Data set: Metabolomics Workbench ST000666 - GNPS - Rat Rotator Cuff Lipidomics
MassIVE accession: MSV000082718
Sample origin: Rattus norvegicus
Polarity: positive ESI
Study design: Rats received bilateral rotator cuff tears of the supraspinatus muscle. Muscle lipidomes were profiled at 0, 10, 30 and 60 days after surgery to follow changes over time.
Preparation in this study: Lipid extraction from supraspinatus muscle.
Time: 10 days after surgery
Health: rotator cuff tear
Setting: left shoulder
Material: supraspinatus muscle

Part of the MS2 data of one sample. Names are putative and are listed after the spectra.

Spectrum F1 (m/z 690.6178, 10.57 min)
147.1172/13; 161.1320/16;
243.2083/10; 369.3505/627 = C27H45+;
577.5137/271; 605.5422/17;
606.5486/1000; 690.6168/100 = precursor
Spectrum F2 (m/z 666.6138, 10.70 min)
147.1165/20; 161.1318/20;
175.1486/14; 243.2113/15;
257.2263/11; 259.2415/15;
369.3509/1000 = C27H45+; 371.0526/29;
565.5188/56; 591.5325/736;
666.6154/230 = precursor
Spectrum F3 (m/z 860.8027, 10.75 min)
239.2359/26; 267.2667/10;
551.5007/602 = C35H67O4+; 561.5213/71;
563.5382/151 = C37H71O3+; 575.4989/23;
579.5320/1000 = C37H71O4+; 587.5363/87;
589.5513/11; 601.5139/20;
607.5616/20; 843.7725/39;
852.8002/30; 860.7923/237
Spectrum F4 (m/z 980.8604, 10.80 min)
593.5480/15 = C38H73O4+; 599.4997/27;
603.5337/17 = C39H71O4+; 605.5450/21;
625.5170/19 = C41H69O4+; 627.5324/14 = C41H71O4+;
629.5448/18; 631.5613/38;
633.5757/76; 643.5600/13;
645.5807/44 = C42H77O4+; 651.5322/17 = C43H71O4+;
653.5458/36; 659.5944/117 = C43H79O4+;
679.5633/48 = C45H75O4+; 681.5788/36 = C45H77O4+;
683.5960/18 = C45H79O4+; 707.5903/15;
925.8141/26; 942.8404/312;
963.8348/97 = C63H111O6+ loss of NH3; 980.8610/1000 = precursor
Spectrum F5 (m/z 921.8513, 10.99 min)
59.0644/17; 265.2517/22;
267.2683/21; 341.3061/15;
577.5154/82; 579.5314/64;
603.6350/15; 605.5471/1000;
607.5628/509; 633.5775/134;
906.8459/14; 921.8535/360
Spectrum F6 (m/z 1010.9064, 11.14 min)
599.4999/138; 601.5165/8;
627.5309/13; 661.6102/10 = C43H81O4+;
687.6252/8; 711.6246/29;
713.6410/235 = C47H85O4+; 715.6557/22;
737.6412/6; 925.8146/135 = C59H107NO6+•;
975.8696/8; 993.8792/109;
1007.7040/8; 1010.9058/1000 = precursor

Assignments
F1 (690.6178): Lipid: CE 20:4 (C47H76O2, [M+NH4]+).
F2 (666.6138): cholesteryl ester; CE 18:2; C45H76O2; [M+NH4]+.
F3 (860.8027): Tentative composition C55H106NO5+.
F4 (980.8604): [M+NH4]+ of TG 60:6, C63H110O6 (rule-based lipid annotation).
F5 (921.8513): Not annotated.
F6 (1010.9064): Composition C65H120NO6+; not identified further. Confidence 0.99.
